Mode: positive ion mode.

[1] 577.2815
311.1250 | 100 / 424.7909 | 21 / 229.1378 | 20 C16H18F+ / 331.2136 | 19 C18H27N4O2+ / 449.1793 | 18 C25H23F2N4O2+ (C5H12N4 lost) / 488.1159 | 17 / 242.2115 | 17 C14H28NO2+ / 369.1147 | 17 / 417.2165 | 16 C19H26FN8O2+ (C11H9F lost) / 312.1224 | 15 C14H13FN8+• / 374.8616 | 13 / 277.1703 | 13 / 352.1552 | 13 / 324.2727 | 12 / 106.8447 | 12 / 439.2752 | 11 / 474.0222 | 11 / 302.1467 | 11 C17H18F2N3+ / 310.1562 | 11 C18H20N3O2+ / 291.1944 | 11 C11H24FN6O2+ / 369.0887 | 11 C17H11F2N6O2+ / 273.1773 | 10
Annotation: Best formula C30H34F2N8O2 as [M+H]+; not identified further. Retention time: 5.6 min.

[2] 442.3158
186.0769 | 100 C8H12NO4+ / 414.3248 | 33 / 425.3134 | 22 C24H43NO5+• / 184.0599 | 22 C8H10NO4+ / 306.2736 | 19 / 396.3134 | 14 / 243.1892 | 14 / 370.2992 | 14 / 424.3061 | 13 C24H42NO5+ (H2O lost) / 378.3069 | 13 / 284.1711 | 10 / 236.1267 | 10 / 197.0647 | 10 / 230.1709 | 10 / 440.3204 | 9 / 203.0791 | 9 / 277.0705 | 9 / 360.2893 | 9 C23H38NO2+ (CH6O4 lost) / 305.1564 | 9 / 406.2919 | 8 / 350.3192 | 8 / 384.1913 | 8
Annotation: Ion formula C24H44NO6+; adduct and structure open. Estimated probability 0.94. Retention time: 6.9 min.

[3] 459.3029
291.1148 | 100 C16H20O3P+ (C12H24 lost) / 235.0517 | 82 C12H12O3P+ / 347.1772 | 55 C20H28O3P+ (C8H16 lost) / 292.1170 | 13 / 348.1808 | 13 / 236.0532 | 10 / 457.3786 | 3
Annotation: Ion C28H44O3P+, likely [M+H]+ of C28H43O3P; structure open. Class: Benzene and substituted derivatives. Estimated probability 0.91. Retention time: 9.4 min.
Structure candidates for C28H43O3P [M+H]+, most likely first: bis(2,4-ditert-butylphenyl) hydrogen phosphite, CC(C)(C)c1ccc(OP(O)Oc2ccc(C(C)(C)C)cc2C(C)(C)C)c(C(C)(C)C)c1 (0.49); bis(3,5-ditert-butylphenyl) hydrogen phosphite, CC(C)(C)c1cc(OP(O)Oc2cc(C(C)(C)C)cc(C(C)(C)C)c2)cc(C(C)(C)C)c1 (0.03); bis(3,4-ditert-butylphenyl) hydrogen phosphite, CC(C)(C)c1ccc(OP(O)Oc2ccc(C(C)(C)C)c(C(C)(C)C)c2)cc1C(C)(C)C (0.03); something else (0.45)

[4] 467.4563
268.2621 | 100 C17H34NO+ (C12H25NO lost) / 240.2311 | 82 C15H30NO+ / 285.2897 | 21 C17H37N2O+ (C12H22O lost) / 241.2377 | 13 / 269.2663 | 12 / 257.2550 | 7 / 242.2445 | 7 / 268.1606 | 5 / 266.8937 | 5 / 372.3268 | 4 / 258.2611 | 4 / 218.2058 | 4 / 268.7971 | 4 / 270.2728 | 4 / 267.2929 | 4 / 465.4299 | 3
Annotation: Ion C29H59N2O2+, likely [M+H]+ of C29H58N2O2; structure open. Class: Fatty Acyls. Estimated probability 0.92. Retention time: 9.5 min.

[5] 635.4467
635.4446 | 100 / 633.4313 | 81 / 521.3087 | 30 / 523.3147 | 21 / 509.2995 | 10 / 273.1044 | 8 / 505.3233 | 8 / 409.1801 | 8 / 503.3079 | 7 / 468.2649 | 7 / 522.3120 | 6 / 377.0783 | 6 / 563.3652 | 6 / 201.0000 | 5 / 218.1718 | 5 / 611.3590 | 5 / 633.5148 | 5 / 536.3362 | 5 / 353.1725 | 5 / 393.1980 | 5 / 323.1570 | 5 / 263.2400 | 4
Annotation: No confident match or formula. Retention time: 9.7 min.

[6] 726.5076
585.4865 | 100 C38H65O4+ (C2H8NO4P lost) / 589.5162 | 75 C38H69O4+ (C2H4NO4P lost) / 586.4948 | 34 C34H69NO4P+ (C6H4O4 lost) / 241.0673 | 22 / 726.5044 | 17 C40H73NO8P+ (precursor) / 722.4720 | 15 / 318.1370 | 13 C18H23O3P+• / 259.2389 | 13 / 336.1463 | 13 / 195.0645 | 13 C10H11O4+ / 260.2422 | 12 / 169.0469 | 12 / 587.4940 | 12 / 327.2860 | 12 / 188.1026 | 11 / 276.2717 | 11 / 375.3159 | 11 / 280.1549 | 10 C15H22NO4+ / 294.2457 | 10 / 263.2398 | 10 / 714.4263 | 10 / 575.4990 | 10
Annotation: Level 3: PE 35:4 | C40H72NO8P | [M+H]+. Retention time: 9.8 min.

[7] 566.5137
276.2685 | 100 C19H34N+ / 277.2711 | 29 / 282.2786 | 23 C18H36NO+ / 310.3098 | 22 C20H40NO+ / 259.2418 | 22 C19H31+ / 294.2805 | 14 / 311.3120 | 9 / 350.3014 | 8 / 338.3060 | 7 C21H40NO2+ / 368.3175 | 7 / 247.2433 | 6 / 564.4238 | 5 / 188.0878 | 5 / 550.3915 | 5 / 227.1767 | 4 / 195.0621 | 4 / 391.2835 | 4 / 279.2660 | 4 / 309.1341 | 4 / 219.2201 | 4 / 563.5656 | 4 / 564.9240 | 4
Annotation: Ion formula C35H68NO4+; adduct and structure open. Estimated probability 0.91. Retention time: 10.3 min.

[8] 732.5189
327.2301 | 100 C22H31O2+ / 255.2111 | 86 C19H27+ / 173.1321 | 66 C13H17+ / 345.1793 | 21 / 730.5245 | 19 / 185.1295 | 18 / 589.4453 | 16 C36H61O6+ (C10H9N lost) / 328.2316 | 16 / 318.1748 | 14 / 174.1352 | 13 / 299.1672 | 13 C22H21N+• / 575.5190 | 12 C41H67O+ (C5H3NO5 lost) / 289.2633 | 11 / 590.5228 | 11 / 589.5101 | 10 / 317.1809 | 10 / 573.4857 | 9 C37H65O4+ (C9H5NO2 lost) / 729.4671 | 9 / 173.1791 | 8 / 355.2119 | 8 C19H31O6+ / 215.0411 | 8 / 682.3930 | 8
Annotation: Ion formula C46H70NO6+; adduct and structure open. Class: Prenol lipids. Estimated probability 0.95. Retention time: 10.4 min.
Structure candidates for C46H66O6 [M+NH4]+, most likely first: CC(C)c1ccc2c(c1)CCC1C(C)(C(=O)OCC(O)CCC(O)COC(=O)C3(C)CCCC4(C)c5ccc(C(C)C)cc5CCC34)CCCC21C (0.08); CC(C)c1ccc2c(c1)CCC1C(C)(C(=O)OCCOCCOCCOC(=O)C3(C)CCCC4(C)c5ccc(C(C)C)cc5CCC34)CCCC21C (0.05); something else (0.87)

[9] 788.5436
575.5047 | 100 C37H67O4+ / 576.5040 | 38 / 184.0728 | 28 C5H15NO4P+ / 577.5126 | 6 / 785.4807 | 4 / 245.2298 | 3
Annotation: Lipid PS 36:2 (C42H78NO10P, [M+H]+); chains and positions are not fixed. Estimated probability 0.93. Retention time: 10.7 min.

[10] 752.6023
234.2206 | 100 C16H28N+ / 572.5383 | 45 C38H70NO2+ (C6H12O6 lost) / 691.4817 | 24 / 206.1913 | 15 / 235.2219 | 11 / 692.4861 | 9 / 565.3435 | 7 / 573.5376 | 7 C42H69+ (C2H13NO8 lost) / 217.1916 | 6 / 574.5483 | 6 / 408.3115 | 6 C24H42NO4+ / 262.2597 | 5 / 566.3390 | 4 / 695.5032 | 4 / 205.1908 | 4 / 566.3667 | 4 / 356.3601 | 4 / 736.8058 | 4 / 406.2947 | 3 / 731.4504 | 3
Annotation: Ion C44H82NO8+, likely [M+H]+ of C44H81NO8; structure open. Class: Sphingolipids. Estimated probability 0.97. Retention time: 10.7 min.

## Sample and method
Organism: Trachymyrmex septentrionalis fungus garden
Instrument: maXis
Sample metadata: material: fungus garden; method: C18 reversed phase, ESI, maXis Q-TOF; extract: dichloromethane/methanol
Project: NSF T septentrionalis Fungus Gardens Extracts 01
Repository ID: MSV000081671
